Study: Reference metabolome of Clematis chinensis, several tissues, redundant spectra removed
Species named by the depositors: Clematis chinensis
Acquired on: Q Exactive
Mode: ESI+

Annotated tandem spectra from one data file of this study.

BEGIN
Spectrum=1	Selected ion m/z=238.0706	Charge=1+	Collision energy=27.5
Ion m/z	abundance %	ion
135.031	3
163.026	22	C8H5NO3+•
178.050	100	C9H8NO3+
179.053	2
192.029	8	C9H6NO4+
238.071	2	C11H12NO5+ precursor
END
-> Tentative composition C11H12NO5+. (p = 0.69)

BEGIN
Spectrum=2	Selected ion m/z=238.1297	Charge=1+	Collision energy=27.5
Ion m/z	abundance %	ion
69.071	17	C5H9+
91.055	2
124.062	1
125.045	3	C4H5N4O+
136.062	3	C5H6N5+
152.057	57	C5H6N5O+
164.057	31	C6H6N5O+
220.119	6	C10H14N5O+
238.129	100	C10H16N5O2+ precursor
END
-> The ion is C10H16N5O2+. (p = 1.00)

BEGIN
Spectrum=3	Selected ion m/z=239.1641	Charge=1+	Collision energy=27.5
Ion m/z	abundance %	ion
55.055	23	C4H7+
67.055	47	C5H7+
69.034	21	C4H5O+
71.050	26	C4H7O+
79.055	27	C6H7+
81.070	58	C6H9+
83.050	43	C5H7O+
91.055	22	C7H7+
93.070	44	C7H9+
95.050	31	C6H7O+
95.086	51	C7H11+
97.065	35	C6H9O+
105.070	45	C8H9+
107.086	92	C8H11+
109.065	30	C7H9O+
109.101	37	C8H13+
119.086	24	C9H11+
121.101	25	C9H13+
123.117	21	C9H15+
125.096	25	C8H13O+
133.101	19	C10H13+
135.117	26	C10H15+
145.101	36	C11H13+
161.132	22	C12H17+
185.133	19	C14H17+
203.143	28	C14H19O+
211.169	26	C13H23O2+
239.163	100	C14H23O3+ precursor
END
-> The ion is C14H23O3+. (p = 1.00)

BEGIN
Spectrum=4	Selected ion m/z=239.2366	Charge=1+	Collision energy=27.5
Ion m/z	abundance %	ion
55.055	24	C4H7+
57.071	100	C4H9+
67.055	52	C5H7+
69.071	24	C5H9+
71.086	58	C5H11+
79.055	4
81.070	54	C6H9+
83.086	32	C6H11+
85.065	3
85.102	31	C6H13+
89.060	3
93.071	3
95.086	73	C7H11+
97.102	13	C7H13+
109.101	24	C8H13+
123.117	7	C9H15+
137.133	3
239.237	2	C16H31O+ precursor
END
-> The ion is C16H31O+. (p = 1.00)

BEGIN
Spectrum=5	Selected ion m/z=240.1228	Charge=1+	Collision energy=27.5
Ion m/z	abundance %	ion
55.055	4	C4H7+
69.034	19	C4H5O+
69.071	5	C5H9+
79.055	8	C6H7+
81.058	5
81.071	7	C6H9+
95.050	4
96.081	21	C6H10N+
97.029	20	C5H5O2+
97.065	4	C6H9O+
105.070	3
106.066	5	C7H8N+
109.065	4	C7H9O+
115.039	13	C5H7O3+
120.081	5	C8H10N+
124.076	100	C7H10NO+
126.091	62	C7H12NO+
148.075	6	C9H10NO+
148.112	9	C10H14N+
150.091	7	C9H12NO+
152.107	5	C9H14NO+
162.091	5	C10H12NO+
176.107	9	C11H14NO+
178.086	4
194.117	4	C11H16NO2+
196.097	5	C10H14NO3+
222.112	11	C12H16NO3+
240.123	53	C12H18NO4+ precursor
END
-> Likely formula C12H17NO4 ([M+H]+, ion C12H18NO4+). (p = 0.72)

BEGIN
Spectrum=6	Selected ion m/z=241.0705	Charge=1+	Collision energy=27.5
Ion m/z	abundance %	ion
53.039	12	C4H5+
55.019	17	C3H3O+
56.965	6
69.034	54	C4H5O+
71.050	7	C4H7O+
81.034	38	C5H5O+
81.070	6	C6H9+
83.050	8	C5H7O+
84.081	21
85.029	20	C4H5O2+
95.049	7	C6H7O+
97.029	96	C5H5O2+
98.976	18
99.045	13	C5H7O2+
109.029	44	C6H5O2+
111.044	13	C6H7O2+
113.023	8	C5H5O3+
115.039	100	C5H7O3+
116.986	11
123.044	8	C7H7O2+
125.023	13	C6H5O3+
127.039	55	C6H7O3+
134.996	8
149.060	9	C9H9O2+
153.054	6	C8H9O3+
177.055	9	C10H9O3+
195.065	8	C10H11O4+
241.070	58	C11H13O6+ precursor
END
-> Best formula C11H12O6 as [M+H]+; not identified further.

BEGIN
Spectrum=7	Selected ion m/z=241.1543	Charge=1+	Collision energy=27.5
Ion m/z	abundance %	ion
58.066	19	C3H8N+
60.081	1
69.034	2	C4H5O+
70.066	4	C4H8N+
72.081	1
81.034	1	C5H5O+
84.081	10	C5H10N+
85.029	1	C4H5O2+
97.029	3	C5H5O2+
98.060	1
98.097	1	C6H12N+
100.112	1
104.107	11	C5H14NO+
115.039	1	C5H7O3+
126.055	1
127.038	1
128.107	3	C7H14NO+
144.101	1	C7H14NO2+
152.107	1
168.102	1	C9H14NO2+
196.097	5	C10H14NO3+
213.159	1
241.154	100	C12H21N2O3+ precursor
END
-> The ion is C12H21N2O3+. (p = 1.00).
Structure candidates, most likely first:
- N,N-dimethyl-prolyl-proline, C[N+]1(C)CCCC1C(=O)N1CCCC1C(=O)O as [M]+ (30%)
- CN(C)CCC=CC(=O)N1CCCC1C(=O)O as [M+H]+ (in silico) (3%)
- something else (67%)

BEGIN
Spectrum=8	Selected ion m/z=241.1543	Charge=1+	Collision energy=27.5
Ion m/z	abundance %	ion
58.066	20	C3H8N+
70.066	3	C4H8N+
71.050	1
81.034	1
84.081	10	C5H10N+
94.930	1
97.029	1	C5H5O2+
98.096	1	C6H12N+
100.112	1	C6H14N+
104.107	5	C5H14NO+
115.039	1
116.071	1
126.055	1
128.107	4	C7H14NO+
144.101	1	C7H14NO2+
168.102	1	C9H14NO2+
189.039	1
196.097	5	C10H14NO3+
213.160	1
241.154	100	C12H21N2O3+ precursor
END
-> The ion is C12H21N2O3+. (p = 1.00).
Structure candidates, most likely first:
- N,N-dimethyl-prolyl-proline, C[N+]1(C)CCCC1C(=O)N1CCCC1C(=O)O as [M]+ (30%)
- CN(C)CCC=CC(=O)N1CCCC1C(=O)O as [M+H]+ (in silico) (3%)
- something else (67%)

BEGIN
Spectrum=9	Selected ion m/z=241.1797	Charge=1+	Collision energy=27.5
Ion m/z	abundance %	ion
55.055	4	C4H7+
67.055	25	C5H7+
69.071	5	C5H9+
71.050	100	C4H7O+
79.055	12	C6H7+
81.070	36	C6H9+
85.065	6	C5H9O+
91.055	9	C7H7+
93.070	25	C7H9+
95.049	4
95.086	19	C7H11+
97.065	6	C6H9O+
98.976	6
105.070	5	C8H9+
107.086	7	C8H11+
116.986	6
117.070	9	C9H9+
129.070	4	C10H9+
131.085	9	C10H11+
133.101	7
134.996	6
135.117	15	C10H15+
149.132	7	C11H17+
157.102	4	C12H13+
159.117	17	C12H15+
171.117	7	C13H15+
177.127	9	C12H17O+
185.132	6
END
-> Likely formula C14H24O3 ([M+H]+, ion C14H25O3+). (p = 0.85).
Structure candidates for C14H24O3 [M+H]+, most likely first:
- methyl 12-methoxydodeca-9,11-dienoate, COC=CC=CCCCCCCCC(=O)OC (21%)
- something else (79%)

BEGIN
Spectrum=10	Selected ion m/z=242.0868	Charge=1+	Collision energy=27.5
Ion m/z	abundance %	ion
55.019	12	C3H3O+
56.966	4
57.034	17	C3H5O+
58.066	22
59.069	4
69.034	4
70.066	6
71.014	10	C3H3O2+
73.029	20	C3H5O2+
81.034	8	C5H5O+
84.081	14
85.085	6
87.044	12	C4H7O2+
89.024	6	C3H5O3+
101.024	29	C4H5O3+
104.107	5
112.024	4
115.039	37	C5H7O3+
119.019	8
129.018	25	C5H5O4+
143.034	17	C6H7O4+
157.013	35	C6H5O5+
161.044	23	C6H9O5+
171.029	4	C7H7O5+
189.039	100	C7H9O6+
196.098	6
197.101	8
219.019	5
END
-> The ion is C7H16NO8+. (p = 1.00)

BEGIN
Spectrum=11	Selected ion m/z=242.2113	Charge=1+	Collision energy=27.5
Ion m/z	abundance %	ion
55.055	2
69.034	7	C4H5O+
69.071	8	C5H9+
73.029	4
113.060	61	C6H9O2+
127.075	9	C7H11O2+
139.112	3
141.091	3
183.138	100	C11H19O2+
242.211	14	C14H28NO2+ precursor
END
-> Likely formula C14H28NO2 ([M]+, ion C14H28NO2+). Likely class: Organonitrogen compounds. (p = 0.96)

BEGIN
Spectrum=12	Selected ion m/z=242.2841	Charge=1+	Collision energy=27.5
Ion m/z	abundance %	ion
57.071	10	C4H9+
58.066	1	C3H8N+
67.055	1
70.033	1
71.050	4
71.086	4	C5H11+
72.053	1
81.070	1
85.102	1	C6H13+
93.070	1
94.073	1
95.086	1
100.112	1	C6H14N+
136.120	1
142.159	2	C9H20N+
160.120	1
242.284	100	C16H36N+ precursor
END
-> The ion is C16H36N+. (p = 1.00)

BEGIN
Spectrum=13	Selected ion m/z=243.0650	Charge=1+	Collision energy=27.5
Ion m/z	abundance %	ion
65.039	2
68.998	4
107.049	5
121.028	18	C7H5O2+
141.070	6	C11H9+
147.044	3
147.080	3
149.023	97	C8H5O3+
169.064	8	C12H9O+
187.075	2	C12H11O2+
197.059	9	C13H9O2+
215.070	100	C13H11O3+
216.074	2
243.065	56	C14H11O4+ precursor
END
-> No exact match. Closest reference: Pelargonidin, Oc1ccc(-c2[o+]c3cc(O)cc(O)c3cc2O)cc1 ([M]+ 271.0601), shifted by -27.9949 (-CO). (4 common, 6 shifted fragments) Ion formula C14H11O4+. The link is tentative.

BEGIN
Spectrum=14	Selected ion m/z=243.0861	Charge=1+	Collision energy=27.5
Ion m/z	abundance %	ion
61.029	10	C2H5O2+
65.039	9	C5H5+
84.045	18
86.097	21
91.055	15	C7H7+
95.050	17	C6H7O+
98.976	9
107.049	7	C7H7O+
109.065	14	C7H9O+
116.986	9
123.044	15	C7H7O2+
132.102	8
133.028	11	C8H5O2+
134.996	7
137.059	20	C8H9O2+
140.047	100	C7H8O3+•
155.070	81	C8H11O3+
165.055	19	C9H9O3+
173.081	7	C8H13O4+
179.070	11	C10H11O3+
180.041	15	C9H8O4+•
181.049	68	C9H9O4+
193.049	22	C10H9O4+
195.065	11	C10H11O4+
197.080	9	C10H13O4+
197.129	7
207.065	23	C11H11O4+
225.075	17	C11H13O5+
END
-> Formula only (level 4): C11H14O6, [M+H]+.

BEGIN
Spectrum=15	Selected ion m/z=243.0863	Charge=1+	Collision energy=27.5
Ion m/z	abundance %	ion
61.029	14	C2H5O2+
65.039	9	C5H5+
69.034	11	C4H5O+
71.050	9	C4H7O+
81.034	8	C5H5O+
81.070	7	C6H9+
91.055	16	C7H7+
95.050	15	C6H7O+
99.044	24	C5H7O2+
107.049	9	C7H7O+
109.065	14	C7H9O+
123.044	15	C7H7O2+
125.023	7	C6H5O3+
133.028	13	C8H5O2+
137.060	22	C8H9O2+
140.047	100	C7H8O3+•
155.070	73	C8H11O3+
165.054	20	C9H9O3+
171.064	8	C8H11O4+
179.070	10	C10H11O3+
180.042	17	C9H8O4+•
181.049	70	C9H9O4+
193.049	22	C10H9O4+
195.065	11	C10H11O4+
197.081	9	C10H13O4+
207.065	25	C11H11O4+
225.075	15	C11H13O5+
243.086	12	C11H15O6+ precursor
END
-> Likely formula C11H14O6 ([M+H]+, ion C11H15O6+). Likely class: Organooxygen compounds. (p = 0.97).
Structure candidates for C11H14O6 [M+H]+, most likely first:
- 2,3-dihydroxy-1-(4-hydroxy-3,5-dimethoxyphenyl)propan-1-one, COc1cc(C(=O)C(O)CO)cc(OC)c1O (48%)
- methyl 2-hydroxy-2-(4-hydroxy-3,5-dimethoxyphenyl)acetate, COC(=O)C(O)c1cc(OC)c(O)c(OC)c1 (4%)
- something else (48%)

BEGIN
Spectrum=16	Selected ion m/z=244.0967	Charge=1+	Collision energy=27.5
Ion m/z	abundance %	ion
186.055	15	C11H8NO2+
187.063	4
188.070	9	C11H10NO2+
198.055	5	C12H8NO2+
214.050	16	C12H8NO3+
215.057	57	C12H9NO3+•
244.097	100	C14H14NO3+ precursor
END
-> Likely formula C14H13NO3 ([M+H]+, ion C14H14NO3+). (p = 0.79).
Structure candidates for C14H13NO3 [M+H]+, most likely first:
- 4-ethoxy-8-methoxyfuro[2,3-b]quinoline, CCOc1c2ccoc2nc2c(OC)cccc12 (33%)
- 9-ethyl-8-methoxyfuro[2,3-b]quinolin-4-one, CCn1c2occc2c(=O)c2cccc(OC)c21 (11%)
- CCN1c2ccc(O)cc2Oc2cc(O)ccc21 (in silico) (4%)
- something else (52%)

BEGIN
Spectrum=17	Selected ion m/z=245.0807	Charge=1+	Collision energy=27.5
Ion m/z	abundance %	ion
55.019	3	C3H3O+
55.055	5	C4H7+
57.034	1	C3H5O+
79.055	1	C6H7+
83.086	3
97.102	6
107.086	2
125.096	5
128.062	4	C10H8+•
143.085	3	C11H11+
147.044	2	C9H7O2+
153.069	2	C12H9+
171.080	6	C12H11O+
175.039	1	C10H7O3+
184.052	2	C12H8O2+•
185.059	2	C12H9O2+
187.038	1	C11H7O3+
189.112	4
199.075	4	C13H11O2+
202.063	2	C12H10O3+•
203.034	3	C11H7O4+
215.034	5	C12H7O4+
216.041	4	C12H8O4+•
217.086	2	C13H13O3+
227.070	3	C14H11O3+
229.049	2	C13H9O4+
230.057	9	C13H10O4+•
245.081	100	C14H13O4+ precursor
END
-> Likely formula C14H12O4 ([M+H]+, ion C14H13O4+). (p = 0.94)

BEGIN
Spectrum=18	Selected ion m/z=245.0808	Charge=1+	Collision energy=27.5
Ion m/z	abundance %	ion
91.055	3	C7H7+
105.070	3	C8H9+
128.062	10	C10H8+•
129.070	4	C10H9+
135.044	3	C8H7O2+
143.086	8
147.044	10	C9H7O2+
157.065	4	C11H9O+
161.060	3	C10H9O2+
163.039	5	C9H7O3+
171.080	10	C12H11O+
175.039	9	C10H7O3+
185.059	4	C12H9O2+
189.055	9	C11H9O3+
189.091	3
191.034	22	C10H7O4+
199.075	9	C13H11O2+
202.063	3	C12H10O3+•
203.034	12	C11H7O4+
203.070	5	C12H11O3+
205.049	6	C11H9O4+
213.055	11	C13H9O3+
215.034	3	C12H7O4+
216.042	2
217.086	7	C13H13O3+
227.070	7	C14H11O3+
230.057	7	C13H10O4+•
245.081	100	C14H13O4+ precursor
END
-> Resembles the [M+H]+ spectrum of Angenomalin (C=C(C)C1Cc2c(ccc3ccc(=O)oc23)O1, m/z 229.0859); the precursor differs by +O. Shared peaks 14, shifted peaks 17. Likely C14H12O4, observed as [M+H]+. The formula is firmer than the structure.

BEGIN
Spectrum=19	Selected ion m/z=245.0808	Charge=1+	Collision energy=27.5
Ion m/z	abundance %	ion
55.019	8	C3H3O+
72.081	2
86.097	9
115.054	11	C9H7+
117.070	28	C9H9+
128.062	4
129.070	29	C10H9+
131.048	3
143.049	15	C10H7O+
144.056	2
147.080	9	C10H11O+
157.065	19	C11H9O+
175.075	5	C11H11O2+
185.060	97	C12H9O2+
189.091	16	C12H13O2+
203.069	4
217.085	14	C13H13O3+
245.080	100	C14H13O4+ precursor
END
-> The ion is C14H13O4+. (p = 0.99)

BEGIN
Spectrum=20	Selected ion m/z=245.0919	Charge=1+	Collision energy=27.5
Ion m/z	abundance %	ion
87.008	2
115.054	4
117.057	4
118.065	3
129.070	3
130.065	12	C9H8N+
132.081	56	C9H10N+
142.065	8	C10H8N+
156.081	4	C11H10N+
157.076	10	C10H9N2+
158.084	6
159.092	100	C10H11N2+
160.076	10	C10H10NO+
167.060	4	C11H7N2+
170.060	3
181.075	2
184.076	17	C12H10NO+
185.071	49	C11H9N2O+
199.087	2
200.071	8	C12H10NO2+
201.102	13	C12H13N2O+
227.081	42	C13H11N2O2+
245.092	22	C13H13N2O3+ precursor
END
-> The ion is C13H13N2O3+. (p = 1.00).
Structure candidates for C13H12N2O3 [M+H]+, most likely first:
- O=C(O)CC(=O)NC=Cc1c[nH]c2ccccc12 (in silico) (10%)
- 4-(1H-indol-3-yl)-2-oxopyrrolidine-3-carboxylic acid, O=C(O)C1C(=O)NCC1c1c[nH]c2ccccc12 (8%)
- something else (82%)

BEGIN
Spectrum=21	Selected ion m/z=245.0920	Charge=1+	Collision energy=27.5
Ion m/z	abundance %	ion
115.054	4
117.058	4
118.065	3
130.065	12	C9H8N+
132.081	54	C9H10N+
142.065	9	C10H8N+
156.081	5	C11H10N+
157.076	8	C10H9N2+
158.084	7
159.092	100	C10H11N2+
160.076	9	C10H10NO+
167.060	5	C11H7N2+
170.060	3
181.076	2
184.076	16	C12H10NO+
185.071	49	C11H9N2O+
199.086	3
200.070	8	C12H10NO2+
201.102	13	C12H13N2O+
209.071	2
227.081	40	C13H11N2O2+
245.093	20	C13H13N2O3+ precursor
END
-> The ion is C13H13N2O3+. (p = 1.00).
Structure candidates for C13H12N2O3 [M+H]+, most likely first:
- O=C(O)CC(=O)NC=Cc1c[nH]c2ccccc12 (in silico) (10%)
- 4-(1H-indol-3-yl)-2-oxopyrrolidine-3-carboxylic acid, O=C(O)C1C(=O)NCC1c1c[nH]c2ccccc12 (8%)
- something else (82%)

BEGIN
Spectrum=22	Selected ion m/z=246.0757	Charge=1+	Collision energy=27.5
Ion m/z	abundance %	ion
55.019	3	C3H3O+
91.055	1	C7H7+
103.055	4	C8H7+
105.034	1	C7H5O+
115.054	4	C9H7+
117.070	9	C9H9+
127.054	2	C10H7+
128.062	4	C10H8+•
129.070	11	C10H9+
131.049	12	C9H7O+
133.065	1	C9H9O+
143.049	3	C10H7O+
144.080	1	C10H10N+
145.065	6	C10H9O+
154.065	2	C11H8N+
155.049	19	C11H7O+
157.065	5	C11H9O+
158.060	3	C10H8NO+
159.044	21	C10H7O2+
172.076	3	C11H10NO+
173.060	5	C11H9O2+
183.044	7	C12H7O2+
187.063	1
200.070	21	C12H10NO2+
201.055	10	C12H9O3+
203.070	1	C12H11O3+
219.065	2	C12H11O4+
246.076	100	C13H12NO4+ precursor
END
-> Likely formula C13H11NO4 ([M+H]+, ion C13H12NO4+). (p = 0.84)
